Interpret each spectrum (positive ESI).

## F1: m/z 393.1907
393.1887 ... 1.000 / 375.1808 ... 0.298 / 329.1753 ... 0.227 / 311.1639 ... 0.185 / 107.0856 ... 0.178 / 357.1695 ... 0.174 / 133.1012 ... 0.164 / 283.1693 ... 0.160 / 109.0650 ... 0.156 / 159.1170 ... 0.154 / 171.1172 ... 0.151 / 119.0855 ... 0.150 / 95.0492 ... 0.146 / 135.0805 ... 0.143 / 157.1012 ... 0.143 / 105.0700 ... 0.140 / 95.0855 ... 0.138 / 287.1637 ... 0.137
No confident match or formula. RT 396 s.

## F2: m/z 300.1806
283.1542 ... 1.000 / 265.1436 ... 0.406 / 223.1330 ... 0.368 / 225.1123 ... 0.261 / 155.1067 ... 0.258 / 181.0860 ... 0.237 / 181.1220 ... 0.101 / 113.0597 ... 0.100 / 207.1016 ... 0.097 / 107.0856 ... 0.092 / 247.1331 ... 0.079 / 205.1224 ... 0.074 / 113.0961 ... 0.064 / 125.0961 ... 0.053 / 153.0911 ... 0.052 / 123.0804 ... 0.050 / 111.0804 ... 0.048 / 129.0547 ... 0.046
Ion C15H26NO5+, likely [M+NH4]+ of C15H22O5; structure open. RT 395 s.
Assigned peaks: 107.0856: C8H11+ (C7H15NO5 lost); 111.0804: C7H11O+ (C8H15NO4 lost); 113.0597: C6H9O2+ (C9H17NO3 lost); 113.0961: C7H13O+ (C8H13NO4 lost); 123.0804: C8H11O+ (C7H15NO4 lost); 125.0961: C8H13O+ (C7H13NO4 lost); 129.0547: C6H9O3+ (C9H17NO2 lost); 153.0911: C9H13O2+ (C6H13NO3 lost); 155.1067: C9H15O2+ (C6H11NO3 lost); 181.0860: C10H13O3+ (C5H13NO2 lost); 181.1220: C11H17O2+ (C4H9NO3 lost); 205.1224: C13H17O2+ (C2H9NO3 lost); 207.1016: C12H15O3+ (C3H11NO2 lost); 223.1330: C13H19O3+ (C2H7NO2 lost); 225.1123: C12H17O4+ (C3H9NO lost); 247.1331: C15H19O3+ (2 H2O + NH3 lost); 265.1436: C15H21O4+ (H2O + NH3 lost); 283.1542: C15H23O5+ (NH3 lost)

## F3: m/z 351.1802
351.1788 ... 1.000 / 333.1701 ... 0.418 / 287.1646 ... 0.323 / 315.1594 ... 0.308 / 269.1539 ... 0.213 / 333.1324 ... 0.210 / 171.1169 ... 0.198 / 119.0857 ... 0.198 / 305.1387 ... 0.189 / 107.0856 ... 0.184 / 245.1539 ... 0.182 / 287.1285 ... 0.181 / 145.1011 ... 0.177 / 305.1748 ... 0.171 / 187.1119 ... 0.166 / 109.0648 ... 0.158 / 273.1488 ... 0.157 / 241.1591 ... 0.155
Ion C19H27O6+, likely [M+H]+ of C19H26O6; structure open. RT 381 s.
Assigned peaks: 107.0856: C8H11+; 109.0648: C7H9O+; 119.0857: C9H11+; 171.1169: C13H15+ (C6H12O6 lost); 187.1119: C13H15O+ (C6H12O5 lost); 241.1591: C17H21O+ (C2H6O5 lost); 245.1539: C16H21O2+ (C3H6O4 lost); 269.1539: C18H21O2+ (CH6O4 lost); 273.1488: C17H21O3+ (C2H6O3 lost); 287.1285: C17H19O4+ (C2H8O2 lost); 287.1646: C18H23O3+ (CH2O2 + H2O lost); 305.1387: C17H21O5+ (C2H6O lost); 305.1748: C18H25O4+ (CH2O2 lost); 315.1594: C19H23O4+ (2 H2O lost); 333.1701: C19H25O5+ (H2O lost); 351.1788: C19H27O6+ (precursor)

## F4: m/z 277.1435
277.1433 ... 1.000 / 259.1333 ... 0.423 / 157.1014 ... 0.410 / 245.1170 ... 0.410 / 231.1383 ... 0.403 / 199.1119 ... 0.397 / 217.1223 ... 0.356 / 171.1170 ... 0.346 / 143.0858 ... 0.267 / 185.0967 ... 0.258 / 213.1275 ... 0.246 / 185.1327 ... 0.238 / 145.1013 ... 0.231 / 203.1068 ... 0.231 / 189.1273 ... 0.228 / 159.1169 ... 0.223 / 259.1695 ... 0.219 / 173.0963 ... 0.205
Level 3: related to the [M+H]+ ion of a known compound, CC(C(=O)O)=C1CCC2(C)CCC(=O)C(C)C2C1=O, with +C (+12.0000 Da). 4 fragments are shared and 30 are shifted. So [M+H]+ of C16H20O4. The formula is firmer than the structure. RT 377 s.
Assigned peaks: 143.0858: C11H11+ (C5H10O4 lost); 157.1014: C12H13+ (C4H8O4 lost); 159.1169: C12H15+ (C4H6O4 lost); 171.1170: C13H15+ (C3H6O4 lost); 173.0963: C12H13O+ (C4H8O3 lost); 185.0967: C13H13O+ (C3H8O3 lost); 185.1327: C14H17+ (C2H4O4 lost); 189.1273: C13H17O+ (C3H4O3 lost); 203.1068: C13H15O2+ (C3H6O2 lost); 213.1275: C15H17O+ (CH2O2 + H2O lost); 217.1223: C14H17O2+ (C2H4O2 lost); 231.1383: C15H19O2+ (CH2O2 lost); 259.1333: C16H19O3+ (H2O lost); 277.1433: C16H21O4+ (precursor)

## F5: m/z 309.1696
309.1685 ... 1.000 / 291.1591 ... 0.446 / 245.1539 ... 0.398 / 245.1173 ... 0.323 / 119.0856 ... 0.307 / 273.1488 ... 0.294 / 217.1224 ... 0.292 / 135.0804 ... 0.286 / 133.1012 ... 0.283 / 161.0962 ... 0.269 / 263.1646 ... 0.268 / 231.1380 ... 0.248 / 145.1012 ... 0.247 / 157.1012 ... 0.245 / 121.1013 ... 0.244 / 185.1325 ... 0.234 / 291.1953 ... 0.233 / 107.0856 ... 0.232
Ion formula C17H25O5+; adduct and structure open. RT 390 s.
Assigned peaks: 107.0856: C8H11+; 119.0856: C9H11+ (C8H14O5 lost); 135.0804: C9H11O+ (C8H14O4 lost); 157.1012: C12H13+ (C5H12O5 lost); 161.0962: C11H13O+ (C6H12O4 lost); 185.1325: C14H17+ (C3H8O5 lost); 217.1224: C14H17O2+ (C3H8O3 lost); 231.1380: C15H19O2+ (C2H6O3 lost); 245.1173: C15H17O3+ (C2H8O2 lost); 245.1539: C16H21O2+ (CH2O2 + H2O lost); 263.1646: C16H23O3+ (CH2O2 lost); 273.1488: C17H21O3+ (2 H2O lost); 291.1591: C17H23O4+ (H2O lost); 309.1685: C17H25O5+ (precursor)

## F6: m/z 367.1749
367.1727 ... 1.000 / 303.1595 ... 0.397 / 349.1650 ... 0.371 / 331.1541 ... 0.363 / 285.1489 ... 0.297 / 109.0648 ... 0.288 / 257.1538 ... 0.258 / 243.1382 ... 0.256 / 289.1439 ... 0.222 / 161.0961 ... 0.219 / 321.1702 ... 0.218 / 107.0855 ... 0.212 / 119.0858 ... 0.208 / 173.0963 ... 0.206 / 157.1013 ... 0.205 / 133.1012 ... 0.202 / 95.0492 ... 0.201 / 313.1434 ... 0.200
Not annotated. RT 387 s.

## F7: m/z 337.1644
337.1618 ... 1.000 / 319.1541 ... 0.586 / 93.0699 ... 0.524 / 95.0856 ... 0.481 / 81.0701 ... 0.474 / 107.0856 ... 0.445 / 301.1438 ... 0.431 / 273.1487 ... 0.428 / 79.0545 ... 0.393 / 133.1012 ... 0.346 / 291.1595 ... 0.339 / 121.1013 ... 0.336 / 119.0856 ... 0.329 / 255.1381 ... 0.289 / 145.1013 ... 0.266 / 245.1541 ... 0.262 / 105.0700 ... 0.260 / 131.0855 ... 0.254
Ion C18H25O6+, likely [M+H]+ of C18H24O6; structure open. RT 376 s.
Assigned peaks: 79.0545: C6H7+; 81.0701: C6H9+; 93.0699: C7H9+; 95.0856: C7H11+; 105.0700: C8H9+; 107.0856: C8H11+; 119.0856: C9H11+; 131.0855: C10H11+; 245.1541: C16H21O2+ (C2H4O4 lost); 255.1381: C17H19O2+ (CH6O4 lost); 273.1487: C17H21O3+ (CH2O2 + H2O lost); 291.1595: C17H23O4+ (CH2O2 lost); 301.1438: C18H21O4+ (2 H2O lost); 319.1541: C18H23O5+ (H2O lost); 337.1618: C18H25O6+ (precursor)

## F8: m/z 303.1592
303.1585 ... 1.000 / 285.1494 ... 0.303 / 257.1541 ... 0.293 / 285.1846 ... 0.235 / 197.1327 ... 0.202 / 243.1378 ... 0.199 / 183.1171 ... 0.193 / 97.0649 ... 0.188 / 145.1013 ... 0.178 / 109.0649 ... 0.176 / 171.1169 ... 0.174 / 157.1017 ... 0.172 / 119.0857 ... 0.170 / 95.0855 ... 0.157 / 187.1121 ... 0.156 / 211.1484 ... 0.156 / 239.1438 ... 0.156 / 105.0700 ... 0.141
Ion formula C18H23O4+; adduct and structure open. RT 390 s.
Assigned peaks: 95.0855: C7H11+; 97.0649: C6H9O+; 105.0700: C8H9+ (C10H14O4 lost); 109.0649: C7H9O+ (C11H14O3 lost); 119.0857: C9H11+ (C9H12O4 lost); 157.1017: C12H13+ (C6H10O4 lost); 171.1169: C13H15+ (C5H8O4 lost); 183.1171: C14H15+ (C4H8O4 lost); 187.1121: C13H15O+ (C5H8O3 lost); 197.1327: C15H17+ (C3H6O4 lost); 211.1484: C16H19+ (C2H4O4 lost); 239.1438: C17H19O+ (CH2O2 + H2O lost); 243.1378: C16H19O2+ (C2H4O2 lost); 257.1541: C17H21O2+ (CH2O2 lost); 285.1494: C18H21O3+ (H2O lost); 303.1585: C18H23O4+ (precursor)

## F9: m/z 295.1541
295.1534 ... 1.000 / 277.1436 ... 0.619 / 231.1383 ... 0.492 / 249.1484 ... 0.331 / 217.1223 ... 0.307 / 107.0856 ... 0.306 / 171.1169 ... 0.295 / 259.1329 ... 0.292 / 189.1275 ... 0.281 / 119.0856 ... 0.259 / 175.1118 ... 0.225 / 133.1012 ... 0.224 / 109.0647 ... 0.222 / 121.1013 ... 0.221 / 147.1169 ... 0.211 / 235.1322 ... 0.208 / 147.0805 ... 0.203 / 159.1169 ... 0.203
Ion C16H23O5+, likely [M+H]+ of C16H22O5; structure open. RT 391 s.
Possible structures for C16H22O5 [M+H]+ (probability): CC1=C(C=O)OC2OC3(C)CCC4C(C)CCC1C24OO3 12%; CC=C1C(=O)OC2OC3(C)CCC4C(C)CCC1C24OO3 3%; not listed 85%
Assigned peaks: 107.0856: C8H11+ (C8H12O5 lost); 109.0647: C7H9O+ (C9H14O4 lost); 119.0856: C9H11+ (C7H12O5 lost); 147.0805: C10H11O+ (C6H12O4 lost); 147.1169: C11H15+ (C5H8O5 lost); 159.1169: C12H15+ (C4H8O5 lost); 171.1169: C13H15+ (C3H8O5 lost); 175.1118: C12H15O+ (C4H8O4 lost); 189.1275: C13H17O+ (C3H6O4 lost); 217.1223: C14H17O2+ (C2H6O3 lost); 231.1383: C15H19O2+ (CH2O2 + H2O lost); 235.1322: C14H19O3+ (C2H4O2 lost); 249.1484: C15H21O3+ (CH2O2 lost); 259.1329: C16H19O3+ (2 H2O lost); 277.1436: C16H21O4+ (H2O lost); 295.1534: C16H23O5+ (precursor)

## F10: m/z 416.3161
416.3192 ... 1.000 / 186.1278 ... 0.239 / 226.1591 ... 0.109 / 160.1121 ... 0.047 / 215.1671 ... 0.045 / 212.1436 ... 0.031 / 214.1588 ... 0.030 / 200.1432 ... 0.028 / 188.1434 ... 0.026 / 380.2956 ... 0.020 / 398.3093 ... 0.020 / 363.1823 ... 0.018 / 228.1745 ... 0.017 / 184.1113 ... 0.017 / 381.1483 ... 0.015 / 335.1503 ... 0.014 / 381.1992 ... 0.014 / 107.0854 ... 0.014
No annotation. RT 378 s.

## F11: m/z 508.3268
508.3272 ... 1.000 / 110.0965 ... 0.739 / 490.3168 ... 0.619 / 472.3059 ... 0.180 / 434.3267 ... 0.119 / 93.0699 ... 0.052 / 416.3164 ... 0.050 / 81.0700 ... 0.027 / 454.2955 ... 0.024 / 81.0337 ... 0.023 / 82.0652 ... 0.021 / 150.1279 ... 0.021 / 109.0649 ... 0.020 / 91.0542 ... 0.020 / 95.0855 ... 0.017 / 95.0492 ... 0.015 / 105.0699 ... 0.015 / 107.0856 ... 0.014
Ion formula C28H46NO7+; adduct and structure open. RT 376 s.
Assigned peaks: 93.0699: C7H9+; 110.0965: C7H12N+; 416.3164: C26H42NO3+ (C2H4O4 lost); 434.3267: C26H44NO4+ (C2H2O3 lost); 472.3059: C28H42NO5+ (2 H2O lost); 490.3168: C28H44NO6+ (H2O lost); 508.3272: C28H46NO7+ (precursor)

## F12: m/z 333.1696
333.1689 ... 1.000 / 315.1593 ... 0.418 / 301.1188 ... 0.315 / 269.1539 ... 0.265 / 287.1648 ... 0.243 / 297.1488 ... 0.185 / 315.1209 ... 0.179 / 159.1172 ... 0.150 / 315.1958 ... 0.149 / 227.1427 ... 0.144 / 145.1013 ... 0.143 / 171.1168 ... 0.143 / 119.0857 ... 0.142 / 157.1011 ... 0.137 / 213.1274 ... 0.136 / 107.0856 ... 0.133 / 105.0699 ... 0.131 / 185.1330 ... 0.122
Ion formula C19H25O5+; adduct and structure open. RT 386 s.
Assigned peaks: 105.0699: C8H9+; 107.0856: C8H11+; 119.0857: C9H11+; 157.1011: C12H13+ (C7H12O5 lost); 159.1172: C12H15+ (C7H10O5 lost); 171.1168: C13H15+ (C6H10O5 lost); 185.1330: C14H17+ (C5H8O5 lost); 213.1274: C15H17O+ (C4H8O4 lost); 227.1427: C16H19O+ (C3H6O4 lost); 269.1539: C18H21O2+ (CH2O2 + H2O lost); 287.1648: C18H23O3+ (CH2O2 lost); 297.1488: C19H21O3+ (2 H2O lost); 315.1593: C19H23O4+ (H2O lost); 333.1689: C19H25O5+ (precursor)

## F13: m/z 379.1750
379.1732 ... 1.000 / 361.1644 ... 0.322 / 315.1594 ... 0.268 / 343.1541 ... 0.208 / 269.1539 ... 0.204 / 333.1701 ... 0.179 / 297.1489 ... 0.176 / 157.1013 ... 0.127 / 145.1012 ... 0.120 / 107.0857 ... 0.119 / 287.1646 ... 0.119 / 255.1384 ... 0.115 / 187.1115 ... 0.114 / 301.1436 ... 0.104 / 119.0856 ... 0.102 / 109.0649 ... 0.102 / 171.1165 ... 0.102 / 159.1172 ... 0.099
No annotation. RT 387 s.

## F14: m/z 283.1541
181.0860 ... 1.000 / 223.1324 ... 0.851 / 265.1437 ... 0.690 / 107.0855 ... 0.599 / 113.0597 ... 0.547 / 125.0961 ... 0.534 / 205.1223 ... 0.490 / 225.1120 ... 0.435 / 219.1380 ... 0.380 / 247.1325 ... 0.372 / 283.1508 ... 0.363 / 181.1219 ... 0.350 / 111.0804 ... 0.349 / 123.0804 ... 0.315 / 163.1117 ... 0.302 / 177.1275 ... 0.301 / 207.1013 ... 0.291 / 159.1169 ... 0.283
Ion C15H23O5+, likely [M+H]+ of C15H22O5; structure open. RT 395 s.
Assigned peaks: 107.0855: C8H11+ (C7H12O5 lost); 111.0804: C7H11O+ (C8H12O4 lost); 113.0597: C6H9O2+ (C9H14O3 lost); 123.0804: C8H11O+ (C7H12O4 lost); 125.0961: C8H13O+ (C7H10O4 lost); 159.1169: C12H15+ (C3H8O5 lost); 163.1117: C11H15O+ (C4H8O4 lost); 177.1275: C12H17O+ (C3H6O4 lost); 181.0860: C10H13O3+ (C5H10O2 lost); 181.1219: C11H17O2+ (C4H6O3 lost); 205.1223: C13H17O2+ (C2H6O3 lost); 207.1013: C12H15O3+ (C3H8O2 lost); 219.1380: C14H19O2+ (CH2O2 + H2O lost); 223.1324: C13H19O3+ (C2H4O2 lost); 225.1120: C12H17O4+ (C3H6O lost); 247.1325: C15H19O3+ (2 H2O lost); 265.1437: C15H21O4+ (H2O lost)

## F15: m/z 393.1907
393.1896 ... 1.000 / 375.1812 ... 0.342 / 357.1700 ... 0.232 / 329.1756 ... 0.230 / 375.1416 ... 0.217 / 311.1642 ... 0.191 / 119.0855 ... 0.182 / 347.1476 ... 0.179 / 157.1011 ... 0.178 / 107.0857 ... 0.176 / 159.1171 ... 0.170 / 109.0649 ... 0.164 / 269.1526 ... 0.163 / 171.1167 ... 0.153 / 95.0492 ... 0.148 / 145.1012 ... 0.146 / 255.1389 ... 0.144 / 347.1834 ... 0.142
Ion C21H29O7+, likely [M+H]+ of C21H28O7; structure open. RT 377 s.
Assigned peaks: 95.0492: C6H7O+; 107.0857: C8H11+; 109.0649: C7H9O+; 119.0855: C9H11+; 157.1011: C12H13+; 159.1171: C12H15+; 171.1167: C13H15+; 255.1389: C17H19O2+ (C4H10O5 lost); 311.1642: C20H23O3+ (CH6O4 lost); 329.1756: C20H25O4+ (CH2O2 + H2O lost); 357.1700: C21H25O5+ (2 H2O lost); 375.1812: C21H27O6+ (H2O lost); 393.1896: C21H29O7+ (precursor)

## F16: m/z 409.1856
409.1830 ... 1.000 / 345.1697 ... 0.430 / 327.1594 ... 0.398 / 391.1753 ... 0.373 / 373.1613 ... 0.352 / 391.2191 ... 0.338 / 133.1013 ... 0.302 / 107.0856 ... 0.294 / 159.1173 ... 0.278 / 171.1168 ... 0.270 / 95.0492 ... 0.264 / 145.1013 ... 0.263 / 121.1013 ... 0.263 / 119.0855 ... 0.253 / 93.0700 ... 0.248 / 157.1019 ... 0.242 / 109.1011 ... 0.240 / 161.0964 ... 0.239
No annotation. RT 386 s.

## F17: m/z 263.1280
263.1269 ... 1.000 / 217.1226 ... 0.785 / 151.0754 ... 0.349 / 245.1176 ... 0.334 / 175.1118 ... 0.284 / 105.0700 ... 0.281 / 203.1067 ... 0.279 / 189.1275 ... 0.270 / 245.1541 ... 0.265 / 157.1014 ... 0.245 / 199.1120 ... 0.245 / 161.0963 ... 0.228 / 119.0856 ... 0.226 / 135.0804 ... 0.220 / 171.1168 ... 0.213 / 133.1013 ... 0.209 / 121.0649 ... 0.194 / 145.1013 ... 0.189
Ion formula C15H19O4+; adduct and structure open. RT 380 s.
Assigned peaks: 105.0700: C8H9+ (C7H10O4 lost); 119.0856: C9H11+ (C6H8O4 lost); 121.0649: C8H9O+ (C7H10O3 lost); 135.0804: C9H11O+ (C6H8O3 lost); 151.0754: C9H11O2+ (C6H8O2 lost); 157.1014: C12H13+ (C3H6O4 lost); 161.0963: C11H13O+ (C4H6O3 lost); 171.1168: C13H15+ (C2H4O4 lost); 175.1118: C12H15O+ (C3H4O3 lost); 189.1275: C13H17O+ (C2H2O3 lost); 199.1120: C14H15O+ (CH2O2 + H2O lost); 203.1067: C13H15O2+ (C2H4O2 lost); 217.1226: C14H17O2+ (CH2O2 lost); 245.1176: C15H17O3+ (H2O lost); 263.1269: C15H19O4+ (precursor)

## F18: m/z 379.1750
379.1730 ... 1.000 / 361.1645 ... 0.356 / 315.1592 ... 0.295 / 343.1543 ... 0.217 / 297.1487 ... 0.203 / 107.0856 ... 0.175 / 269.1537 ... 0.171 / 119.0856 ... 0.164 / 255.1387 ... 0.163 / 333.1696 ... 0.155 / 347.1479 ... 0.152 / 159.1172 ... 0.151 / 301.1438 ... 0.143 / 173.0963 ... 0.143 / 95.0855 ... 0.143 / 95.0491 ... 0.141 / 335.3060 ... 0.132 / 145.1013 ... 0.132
No annotation. RT 393 s.

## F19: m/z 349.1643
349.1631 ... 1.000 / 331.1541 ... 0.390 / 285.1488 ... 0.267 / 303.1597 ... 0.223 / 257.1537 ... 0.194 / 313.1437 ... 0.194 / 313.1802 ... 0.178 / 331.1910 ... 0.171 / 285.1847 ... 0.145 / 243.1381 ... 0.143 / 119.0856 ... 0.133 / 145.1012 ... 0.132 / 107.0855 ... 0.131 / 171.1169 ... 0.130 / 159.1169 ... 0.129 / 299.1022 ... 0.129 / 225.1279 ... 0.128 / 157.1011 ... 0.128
Ion formula C19H25O6+; adduct and structure open. RT 388 s.
Assigned peaks: 107.0855: C8H11+; 119.0856: C9H11+; 157.1011: C12H13+ (C7H12O6 lost); 159.1169: C12H15+ (C7H10O6 lost); 171.1169: C13H15+ (C6H10O6 lost); 225.1279: C16H17O+ (C3H8O5 lost); 243.1381: C16H19O2+ (C3H6O4 lost); 257.1537: C17H21O2+ (C2H4O4 lost); 285.1488: C18H21O3+ (CH2O2 + H2O lost); 303.1597: C18H23O4+ (CH2O2 lost); 313.1437: C19H21O4+ (2 H2O lost); 331.1541: C19H23O5+ (H2O lost); 349.1631: C19H25O6+ (precursor)

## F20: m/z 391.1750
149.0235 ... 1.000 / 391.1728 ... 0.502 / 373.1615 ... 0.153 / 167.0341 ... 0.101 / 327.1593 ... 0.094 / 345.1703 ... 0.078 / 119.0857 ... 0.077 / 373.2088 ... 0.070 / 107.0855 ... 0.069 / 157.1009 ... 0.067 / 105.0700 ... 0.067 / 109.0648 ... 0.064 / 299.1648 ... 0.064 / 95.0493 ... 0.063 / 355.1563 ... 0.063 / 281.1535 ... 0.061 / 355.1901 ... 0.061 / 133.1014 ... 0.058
Unknown. RT 389 s.

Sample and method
Source given for the study: environmental samples
Acquired on: Q Exactive
Extract: solid phase extraction (PPL), methanol
Method: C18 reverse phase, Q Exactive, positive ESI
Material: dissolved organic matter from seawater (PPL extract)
Study: Lab ETNP 2017 and 2018
